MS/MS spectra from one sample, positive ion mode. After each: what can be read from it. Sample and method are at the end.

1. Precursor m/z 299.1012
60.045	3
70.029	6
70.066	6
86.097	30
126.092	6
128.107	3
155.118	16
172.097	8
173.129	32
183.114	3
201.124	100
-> C9H20N2O7P+; most likely C9H19N2O7P as [M+H]+. No structure assigned. Likely class: Carboxylic acids and derivatives. (p = 0.99). Observed at 1.4 min.
Peak formulas, by exact mass: 201.124 C9H17N2O3+ (H3PO4 lost); 173.129 C8H17N2O2+; 172.097 C8H14NO3+; 155.118 C8H15N2O+; 126.092 C7H12NO+; 86.097 C5H12N+; 70.066 C4H8N+; 70.029 C3H4NO+

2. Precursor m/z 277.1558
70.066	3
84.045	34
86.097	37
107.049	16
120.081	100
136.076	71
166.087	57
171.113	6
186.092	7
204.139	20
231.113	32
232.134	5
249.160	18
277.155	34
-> Ion formula C15H21N2O3+; adduct and structure open. Likely class: Carboxylic acids and derivatives. (p = 1.00). Observed at 4.6 min.
Structure candidates, most likely first: Cyclo(Tyr-Leu), CC(C)CC1NC(=O)C(Cc2ccc(O)cc2)NC1=O as [M+H]+ 22%; CCC(C)C1NC(=O)C(Cc2ccc(O)cc2)NC1=O as [M+H]+ 21%; H-Leu-Tyr-OH, CC(C)CC(N)C(=O)NC(Cc1ccc(O)cc1)C(=O)O as [M+H-H2O]+ 3%; not listed 54%
Peak formulas, by exact mass: 277.155 C15H21N2O3+ precursor; 249.160 C14H21N2O2+ (CO lost); 232.134 C14H18NO2+ (CH3NO lost); 231.113 C13H15N2O2+ (C2H6O lost); 204.139 C13H18NO+ (C2H3NO2 lost); 186.092 C12H12NO+ (C3H9NO2 lost); 171.113 C8H15N2O2+; 166.087 C9H12NO2+; 136.076 C8H10NO+; 120.081 C8H10N+; 107.049 C7H7O+; 86.097 C5H12N+; 84.045 C4H6NO+

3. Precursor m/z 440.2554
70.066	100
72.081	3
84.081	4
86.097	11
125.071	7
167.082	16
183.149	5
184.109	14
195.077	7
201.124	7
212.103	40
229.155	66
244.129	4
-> Level 4: C25H33N3O4 | [M+H]+. Observed at 4.9 min.
Peak formulas, by exact mass: 229.155 C11H21N2O3+; 212.103 C9H14N3O3+; 201.124 C9H17N2O3+; 195.077 C9H11N2O3+; 184.109 C8H14N3O2+; 183.149 C10H19N2O+; 167.082 C8H11N2O2+; 125.071 C6H9N2O+; 86.097 C5H12N+; 84.081 C5H10N+; 70.066 C4H8N+

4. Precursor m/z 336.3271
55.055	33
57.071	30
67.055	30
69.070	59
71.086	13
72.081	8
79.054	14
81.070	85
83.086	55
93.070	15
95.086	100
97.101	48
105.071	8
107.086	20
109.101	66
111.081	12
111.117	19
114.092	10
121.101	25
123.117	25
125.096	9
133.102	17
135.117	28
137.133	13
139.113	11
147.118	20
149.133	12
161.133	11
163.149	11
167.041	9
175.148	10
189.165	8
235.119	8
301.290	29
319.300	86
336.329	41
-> Ion formula C22H42NO+; adduct and structure open. (p = 0.99). Observed at 12.3 min.
Peak formulas, by exact mass: 336.329 C22H42NO+ precursor; 319.300 C22H39O+ (NH3 lost); 301.290 C22H37+ (H2O + NH3 lost); 175.148 C13H19+; 163.149 C12H19+; 161.133 C12H17+; 149.133 C11H17+; 147.118 C11H15+; 139.113 C9H15O+; 137.133 C10H17+; 135.117 C10H15+; 133.102 C10H13+; 125.096 C8H13O+; 123.117 C9H15+; 121.101 C9H13+; 114.092 C6H12NO+; 111.117 C8H15+; 111.081 C7H11O+; 109.101 C8H13+; 107.086 C8H11+; 105.071 C8H9+; 97.101 C7H13+; 95.086 C7H11+; 93.070 C7H9+; 83.086 C6H11+; 81.070 C6H9+; 79.054 C6H7+; 72.081 C4H10N+; 71.086 C5H11+; 69.070 C5H9+; 67.055 C5H7+; 57.071 C4H9+; 55.055 C4H7+

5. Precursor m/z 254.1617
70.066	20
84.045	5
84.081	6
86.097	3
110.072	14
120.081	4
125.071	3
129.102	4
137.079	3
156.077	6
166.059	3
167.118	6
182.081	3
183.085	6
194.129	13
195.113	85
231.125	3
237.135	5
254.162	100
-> Ion formula C11H20N5O2+; adduct and structure open. Likely class: Carboxylic acids and derivatives. (p = 1.00). Observed at 1.0 min.
Peak formulas, by exact mass: 254.162 C11H20N5O2+ precursor; 237.135 C11H17N4O2+ (NH3 lost); 195.113 C10H15N2O2+ (CH5N3 lost); 194.129 C10H16N3O+ (CH4N2O lost); 167.118 C9H15N2O+ (C2H5N3O lost); 156.077 C6H10N3O2+ (C5H10N2 lost); 129.102 C6H13N2O+; 120.081 C8H10N+; 110.072 C5H8N3+; 84.081 C5H10N+; 84.045 C4H6NO+; 70.066 C4H8N+

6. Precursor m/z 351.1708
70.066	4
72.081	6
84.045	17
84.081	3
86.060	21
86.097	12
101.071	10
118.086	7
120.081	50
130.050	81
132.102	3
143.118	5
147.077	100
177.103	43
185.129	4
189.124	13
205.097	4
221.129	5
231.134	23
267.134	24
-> Formula only (level 4): C21H22N2O3, [M+H]+. Observed at 1.1 min.
Peak formulas, by exact mass: 221.129 C12H17N2O2+; 205.097 C11H13N2O2+; 177.103 C10H13N2O+; 147.077 C5H11N2O3+; 143.118 C7H15N2O+; 130.050 C5H8NO3+; 120.081 C8H10N+; 118.086 C5H12NO2+; 101.071 C4H9N2O+; 86.097 C5H12N+; 86.060 C4H8NO+; 84.045 C4H6NO+; 72.081 C4H10N+

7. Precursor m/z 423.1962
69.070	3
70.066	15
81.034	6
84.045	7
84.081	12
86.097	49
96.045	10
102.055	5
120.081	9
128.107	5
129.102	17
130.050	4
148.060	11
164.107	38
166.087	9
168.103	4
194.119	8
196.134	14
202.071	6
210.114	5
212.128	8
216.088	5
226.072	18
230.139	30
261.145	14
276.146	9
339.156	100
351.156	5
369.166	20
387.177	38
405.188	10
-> C17H31N2O10+; most likely C17H30N2O10 as [M+H]+. No structure assigned. Likely class: Carboxylic acids and derivatives. (p = 0.95). Observed at 0.9 min.
Structure candidates for C17H30N2O10 [M+H]+, most likely first: N-Fructosyl isoleucylglutamate, CCC(C)C(NCC1(O)OCC(O)C(O)C1O)C(=O)NC(CCC(=O)O)C(=O)O 14%; CC(C)CC(NCC(=O)C(O)C(O)C(O)CO)C(=O)NC(CCC(=O)O)C(=O)O (in silico) 10%; not listed 76%
Peak formulas, by exact mass: 405.188 C17H29N2O9+ (H2O lost); 387.177 C17H27N2O8+ (2 H2O lost); 369.166 C17H25N2O7+ (3 H2O lost); 351.156 C17H23N2O6+ (H8O4 lost); 339.156 C16H23N2O6+ (CH8O4 lost); 276.146 C12H22NO6+; 261.145 C11H21N2O5+; 230.139 C11H20NO4+; 226.072 C10H12NO5+; 216.088 C9H14NO5+; 212.128 C11H18NO3+; 210.114 C11H16NO3+; 202.071 C8H12NO5+; 196.134 C11H18NO2+; 194.119 C11H16NO2+; 168.103 C9H14NO2+; 166.087 C9H12NO2+; 164.107 C10H14NO+; 148.060 C5H10NO4+; 130.050 C5H8NO3+; 129.102 C6H13N2O+; 128.107 C7H14NO+; 120.081 C8H10N+; 102.055 C4H8NO2+; 96.045 C5H6NO+; 86.097 C5H12N+; 84.081 C5H10N+; 84.045 C4H6NO+; 81.034 C5H5O+; 70.066 C4H8N+

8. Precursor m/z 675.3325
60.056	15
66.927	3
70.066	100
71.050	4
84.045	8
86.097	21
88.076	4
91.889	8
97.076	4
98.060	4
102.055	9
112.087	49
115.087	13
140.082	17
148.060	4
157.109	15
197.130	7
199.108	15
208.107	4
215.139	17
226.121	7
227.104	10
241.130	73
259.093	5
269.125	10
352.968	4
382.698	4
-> C27H47N8O12+; most likely C27H46N8O12 as [M+H]+. No structure assigned. Likely class: Polypeptides. (p = 0.99). Observed at 1.0 min.
Peak formulas, by exact mass: 269.125 C11H17N4O4+; 259.093 C10H15N2O6+; 241.130 C10H17N4O3+; 227.104 C11H11N6+; 215.139 C10H19N2O3+; 199.108 C9H15N2O3+; 197.130 C10H17N2O2+; 157.109 C6H13N4O+; 140.082 C6H10N3O+; 115.087 C5H11N2O+; 112.087 C5H10N3+; 102.055 C4H8NO2+; 86.097 C5H12N+; 84.045 C4H6NO+; 71.050 C4H7O+; 70.066 C4H8N+

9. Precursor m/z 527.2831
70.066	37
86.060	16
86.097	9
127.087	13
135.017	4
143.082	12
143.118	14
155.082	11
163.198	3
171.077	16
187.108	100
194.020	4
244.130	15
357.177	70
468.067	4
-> C23H39N6O8+; most likely C23H38N6O8 as [M+H]+. No structure assigned. (p = 0.97). Observed at 2.0 min.
Structure candidates for C23H38N6O8 [M+H]+, most likely first: CC(C)CC(NC(=O)CN)C(=O)N1CC(O)CC1C(=O)NCC(=O)N1CCCC1C(=O)NC(C)C(=O)O (in silico) 8%; CCC(C)C(NC(=O)CN)C(=O)N1CC(O)CC1C(=O)NCC(=O)N1CCCC1C(=O)NC(C)C(=O)O (in silico) 4%; not listed 88%
Peak formulas, by exact mass: 357.177 C15H25N4O6+; 244.130 C10H18N3O4+; 187.108 C8H15N2O3+; 171.077 C7H11N2O3+; 155.082 C7H11N2O2+; 143.118 C7H15N2O+; 143.082 C6H11N2O2+; 127.087 C6H11N2O+; 86.097 C5H12N+; 86.060 C4H8NO+; 70.066 C4H8N+

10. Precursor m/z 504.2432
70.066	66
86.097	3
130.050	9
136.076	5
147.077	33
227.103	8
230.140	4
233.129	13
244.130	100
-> Ion formula C22H35N5NaO7+; adduct and structure open. Another ion of the same compound would help confirm this. (p = 0.93). Observed at 3.5 min.
Peak formulas, by exact mass: 244.130 C10H18N3O4+; 233.129 C13H17N2O2+; 230.140 C12H16N5+; 227.103 C10H15N2O4+; 147.077 C5H11N2O3+; 136.076 C8H10NO+; 130.050 C5H8NO3+; 70.066 C4H8N+

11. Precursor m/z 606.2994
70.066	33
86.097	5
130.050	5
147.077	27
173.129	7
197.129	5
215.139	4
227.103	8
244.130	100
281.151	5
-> Ion formula C25H44N5O12+; adduct and structure open. (p = 0.93). Observed at 3.2 min.
Peak formulas, by exact mass: 281.151 C14H21N2O4+; 244.130 C10H18N3O4+; 227.103 C10H15N2O4+; 197.129 C10H17N2O2+; 173.129 C8H17N2O2+; 147.077 C5H11N2O3+; 130.050 C5H8NO3+; 86.097 C5H12N+; 70.066 C4H8N+

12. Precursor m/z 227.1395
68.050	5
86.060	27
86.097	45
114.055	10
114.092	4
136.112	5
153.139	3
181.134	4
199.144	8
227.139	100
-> [M+H]+, C11H18N2O3, CC(C)CC1NC(=O)C2CC(O)CN2C1=O, cyclo(L-Leu-L-4-Hyp) [level 2] Stereochemistry is not determined. Class: Organic acids and derivatives / Carboxylic acids and derivatives. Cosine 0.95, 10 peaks. Observed at 3.2 min.
Peak formulas, by exact mass: 227.139 C11H19N2O3+ precursor; 199.144 C10H19N2O2+ (CO lost); 181.134 C10H17N2O+ (CH2O2 lost); 153.139 C9H17N2+ (C2H2O3 lost); 136.112 C9H14N+ (C2H5NO3 lost); 114.092 C6H12NO+; 114.055 C5H8NO2+; 86.097 C5H12N+; 86.060 C4H8NO+; 68.050 C4H6N+

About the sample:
Mass spectrometer: Q Exactive
Study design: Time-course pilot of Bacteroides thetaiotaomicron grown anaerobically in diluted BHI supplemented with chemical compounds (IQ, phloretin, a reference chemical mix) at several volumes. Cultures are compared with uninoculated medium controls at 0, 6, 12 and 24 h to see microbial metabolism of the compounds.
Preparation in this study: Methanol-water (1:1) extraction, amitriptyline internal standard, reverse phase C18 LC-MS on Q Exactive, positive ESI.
Sample metadata: setting: anaerobic; treatment: reference chemical mix; time: 24 h; method: C18 reverse phase, positive ESI, Q Exactive; extract: methanol-water (1:1); run type: medium control; medium: diluted BHI
Data set: Bacteroides thetaiotaomicron
Keywords: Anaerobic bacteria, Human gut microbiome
